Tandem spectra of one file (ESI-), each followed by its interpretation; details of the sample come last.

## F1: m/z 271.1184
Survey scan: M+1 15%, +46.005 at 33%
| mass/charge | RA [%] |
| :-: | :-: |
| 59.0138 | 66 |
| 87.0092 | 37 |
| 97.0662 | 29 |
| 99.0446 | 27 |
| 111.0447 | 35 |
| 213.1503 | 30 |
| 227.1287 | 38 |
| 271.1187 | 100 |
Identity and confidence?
Composition C13H19O6-; not identified further. (p = 0.93). RT 8.3 min. Energy setting: 30.
Fragment ions: 59.0138 = C2H3O2-; 87.0092 = C3H3O3- (C10H16O3 lost); 97.0662 = C6H9O- (C7H10O5 lost); 99.0446 = C5H7O2- (C8H12O4 lost); 111.0447 = C6H7O2- (C7H12O4 lost); 227.1287 = C12H19O4- (CO2 lost); 271.1187 = C13H19O6- (precursor)

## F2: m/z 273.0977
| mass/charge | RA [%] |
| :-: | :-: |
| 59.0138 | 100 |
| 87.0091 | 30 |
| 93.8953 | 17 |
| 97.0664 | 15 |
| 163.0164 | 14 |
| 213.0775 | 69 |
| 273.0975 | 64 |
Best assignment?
Composition C12H17O7-; not identified further. (p = 0.99). RT 8.3 min. Energy setting: 30.
Fragment ions: 59.0138 = C2H3O2-; 87.0091 = C3H3O3- (C9H14O4 lost); 97.0664 = C6H9O- (C6H8O6 lost); 213.0775 = C10H13O5- (C2H4O2 lost); 273.0975 = C12H17O7- (precursor)

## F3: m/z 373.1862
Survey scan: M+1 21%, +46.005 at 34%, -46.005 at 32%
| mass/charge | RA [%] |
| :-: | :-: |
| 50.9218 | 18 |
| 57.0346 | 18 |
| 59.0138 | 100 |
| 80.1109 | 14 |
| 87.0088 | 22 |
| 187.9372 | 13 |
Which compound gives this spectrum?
Composition C18H29O8-; not identified further. (p = 0.98). RT 8.3 min. Energy setting: 30.
Fragment ions: 57.0346 = C3H5O-; 59.0138 = C2H3O2-; 87.0088 = C3H3O3-

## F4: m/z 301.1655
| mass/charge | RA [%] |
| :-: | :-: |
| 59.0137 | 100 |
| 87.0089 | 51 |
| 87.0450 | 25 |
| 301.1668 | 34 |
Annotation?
Composition C15H25O6-; not identified further. (p = 0.99). RT 8.3 min. Energy setting: 30.
Fragment ions: 59.0137 = C2H3O2-; 87.0089 = C3H3O3-; 87.0450 = C4H7O2-; 301.1668 = C15H25O6- (precursor)

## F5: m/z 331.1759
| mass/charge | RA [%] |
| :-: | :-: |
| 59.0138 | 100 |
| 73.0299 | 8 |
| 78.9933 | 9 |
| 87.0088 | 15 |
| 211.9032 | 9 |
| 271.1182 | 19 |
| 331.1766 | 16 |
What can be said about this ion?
Composition C16H27O7-; not identified further. (p = 0.98). RT 8.3 min. Energy setting: 30.
Fragment ions: 59.0138 = C2H3O2-; 73.0299 = C3H5O2-; 87.0088 = C3H3O3-; 271.1182 = C13H19O6- (C3H8O lost); 331.1766 = C16H27O7- (precursor)

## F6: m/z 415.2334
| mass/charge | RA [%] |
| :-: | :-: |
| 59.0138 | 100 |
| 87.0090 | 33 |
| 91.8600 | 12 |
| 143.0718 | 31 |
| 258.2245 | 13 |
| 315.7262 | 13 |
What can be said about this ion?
Composition C21H35O8-; not identified further. (p = 0.98). RT 8.3 min. Energy setting: 30.
Fragment ions: 59.0138 = C2H3O2-; 87.0090 = C3H3O3-; 143.0718 = C7H11O3-

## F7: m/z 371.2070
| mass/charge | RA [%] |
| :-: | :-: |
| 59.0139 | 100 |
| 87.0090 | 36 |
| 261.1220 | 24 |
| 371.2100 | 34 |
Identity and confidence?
Composition C19H31O7-; not identified further. (p = 0.96). RT 8.3 min. Energy setting: 30.
Fragment ions: 59.0139 = C2H3O2-; 87.0090 = C3H3O3-; 371.2100 = C19H31O7- (precursor)

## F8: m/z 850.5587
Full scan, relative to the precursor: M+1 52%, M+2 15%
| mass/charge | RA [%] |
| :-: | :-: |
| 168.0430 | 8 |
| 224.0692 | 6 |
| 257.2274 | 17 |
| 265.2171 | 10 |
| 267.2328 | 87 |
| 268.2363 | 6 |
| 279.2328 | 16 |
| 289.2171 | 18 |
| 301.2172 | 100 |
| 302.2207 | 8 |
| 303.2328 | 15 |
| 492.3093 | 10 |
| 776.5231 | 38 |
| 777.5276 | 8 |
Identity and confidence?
PC 17:1_20:5, C45H78NO8P, [M+CH3COO]-; phosphatidylcholine by its class-specific fragments. RT 8.4 min. Energy setting: 30.
Fragment ions: 168.0430 = C4H11NO4P-; 224.0692 = C7H15NO5P-; 257.2274 = C19H29-; 265.2171 = C17H29O2-; 267.2328 = C17H31O2-; 279.2328 = C18H31O2-; 289.2171 = C19H29O2-; 301.2172 = C20H29O2-; 303.2328 = C20H31O2-; 492.3093 = C24H47NO7P-; 776.5231 = C44H75NO8P- (C3H6O2 lost)

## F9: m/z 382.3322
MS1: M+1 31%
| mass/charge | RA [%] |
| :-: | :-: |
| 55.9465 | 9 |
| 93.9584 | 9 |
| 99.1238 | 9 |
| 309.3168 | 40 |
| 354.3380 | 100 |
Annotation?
Composition C23H44NO3-; not identified further. (p = 0.95). RT 8.4 min. Energy setting: 30.
Fragment ions: 309.3168 = C21H41O- (C2H3NO2 lost); 354.3380 = C22H44NO2- (CO lost)

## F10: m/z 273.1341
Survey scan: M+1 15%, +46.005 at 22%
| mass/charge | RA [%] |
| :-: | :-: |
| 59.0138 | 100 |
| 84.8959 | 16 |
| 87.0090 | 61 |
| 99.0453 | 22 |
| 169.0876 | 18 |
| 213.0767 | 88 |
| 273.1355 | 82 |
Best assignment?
Composition C13H21O6-; not identified further. (p = 1.00). RT 8.4 min. Energy setting: 30.
Fragment ions: 59.0138 = C2H3O2-; 87.0090 = C3H3O3- (C10H18O3 lost); 99.0453 = C5H7O2- (C8H14O4 lost); 169.0876 = C9H13O3- (C4H8O3 lost); 213.0767 = C10H13O5- (C3H8O lost); 273.1355 = C13H21O6- (precursor)

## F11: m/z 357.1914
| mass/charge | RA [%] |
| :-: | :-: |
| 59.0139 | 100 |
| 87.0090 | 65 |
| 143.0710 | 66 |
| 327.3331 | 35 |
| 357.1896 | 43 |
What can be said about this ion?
Composition C18H29O7-; not identified further. (p = 0.95). RT 8.4 min. Energy setting: 30.
Fragment ions: 59.0139 = C2H3O2-; 87.0090 = C3H3O3-; 143.0710 = C7H11O3-; 357.1896 = C18H29O7- (precursor)

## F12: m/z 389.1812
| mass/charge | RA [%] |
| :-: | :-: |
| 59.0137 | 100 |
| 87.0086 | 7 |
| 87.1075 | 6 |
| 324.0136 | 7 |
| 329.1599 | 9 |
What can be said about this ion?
Composition C18H29O9-; not identified further. (p = 0.97). RT 8.4 min. Energy setting: 30.
Fragment ions: 59.0137 = C2H3O2-; 87.0086 = C3H3O3-; 329.1599 = C16H25O7- (C2H4O2 lost)

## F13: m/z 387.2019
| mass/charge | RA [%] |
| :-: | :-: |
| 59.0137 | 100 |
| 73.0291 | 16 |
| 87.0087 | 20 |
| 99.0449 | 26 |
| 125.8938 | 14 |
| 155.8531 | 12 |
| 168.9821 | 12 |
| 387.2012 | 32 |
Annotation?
Composition C19H31O8-; not identified further. (p = 0.99). RT 8.4 min. Energy setting: 30.
Fragment ions: 59.0137 = C2H3O2-; 73.0291 = C3H5O2-; 87.0087 = C3H3O3-; 99.0449 = C5H7O2-; 387.2012 = C19H31O8- (precursor)

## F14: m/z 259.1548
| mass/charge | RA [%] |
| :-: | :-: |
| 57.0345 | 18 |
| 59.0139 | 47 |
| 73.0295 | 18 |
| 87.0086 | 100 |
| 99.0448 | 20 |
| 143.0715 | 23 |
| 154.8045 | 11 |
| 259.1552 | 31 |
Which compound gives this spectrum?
Composition C13H23O5-; not identified further. (p = 1.00). RT 8.4 min. Energy setting: 30.
Fragment ions: 57.0345 = C3H5O-; 59.0139 = C2H3O2-; 73.0295 = C3H5O2- (C10H18O3 lost); 87.0086 = C3H3O3- (C10H20O2 lost); 99.0448 = C5H7O2- (C8H16O3 lost); 143.0715 = C7H11O3- (C6H12O2 lost); 259.1552 = C13H23O5- (precursor)

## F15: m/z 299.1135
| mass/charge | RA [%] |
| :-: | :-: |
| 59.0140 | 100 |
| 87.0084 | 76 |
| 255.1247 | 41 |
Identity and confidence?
Composition C14H19O7-; not identified further. (p = 0.91). RT 8.4 min. Energy setting: 30.
Fragment ions: 59.0140 = C2H3O2-; 87.0084 = C3H3O3-

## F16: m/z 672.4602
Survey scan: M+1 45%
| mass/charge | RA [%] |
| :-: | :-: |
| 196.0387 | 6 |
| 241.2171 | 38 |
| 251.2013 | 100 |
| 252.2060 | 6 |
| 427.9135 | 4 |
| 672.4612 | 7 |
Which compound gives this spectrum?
Level 3: PE 15:0_16:2 | C36H68NO8P | [M-H]-. RT 8.4 min. Energy setting: 30.
Fragment ions: 196.0387 = C5H11NO5P-; 241.2171 = C15H29O2-; 251.2013 = C16H27O2-; 672.4612 = C36H67NO8P- (precursor)

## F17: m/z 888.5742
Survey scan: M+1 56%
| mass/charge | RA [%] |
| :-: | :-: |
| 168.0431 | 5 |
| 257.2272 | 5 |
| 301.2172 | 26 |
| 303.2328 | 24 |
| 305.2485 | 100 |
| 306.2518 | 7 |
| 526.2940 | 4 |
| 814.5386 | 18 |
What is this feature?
[M+CH3COO]- of PC 40:8, C48H80NO8P (rule-based lipid annotation). RT 8.4 min. Energy setting: 30.
Fragment ions: 168.0431 = C4H11NO4P-; 257.2272 = C19H29-; 301.2172 = C20H29O2-; 303.2328 = C20H31O2-; 305.2485 = C20H33O2-; 526.2940 = C27H45NO7P-; 814.5386 = C47H77NO8P- (C3H6O2 lost)

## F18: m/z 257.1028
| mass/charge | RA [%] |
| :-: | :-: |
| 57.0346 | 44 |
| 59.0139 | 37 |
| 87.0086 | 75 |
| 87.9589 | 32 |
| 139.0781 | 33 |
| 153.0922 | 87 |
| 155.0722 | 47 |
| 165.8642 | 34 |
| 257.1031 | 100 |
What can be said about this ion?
Composition C12H17O6-; not identified further. (p = 0.99). RT 8.4 min. Energy setting: 30.
Fragment ions: 57.0346 = C3H5O-; 59.0139 = C2H3O2- (C10H14O4 lost); 87.0086 = C3H3O3- (C9H14O3 lost); 153.0922 = C9H13O2- (C3H4O4 lost); 155.0722 = C8H11O3- (C4H6O3 lost); 257.1031 = C12H17O6- (precursor)

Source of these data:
Source: Caenorhabditis elegans
Mass spectrometer: Thermo Orbitrap ID-X Tribrid
Preparation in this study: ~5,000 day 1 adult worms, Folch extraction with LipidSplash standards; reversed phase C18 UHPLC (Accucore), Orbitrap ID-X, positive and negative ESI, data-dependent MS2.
Run details: method: negative mode lipidomics, C18; medium: NGM plates with OP50, 51 mM NaCl; material: whole worms (day 1 adults); time: day 1 adult; genotype: wild type
Title: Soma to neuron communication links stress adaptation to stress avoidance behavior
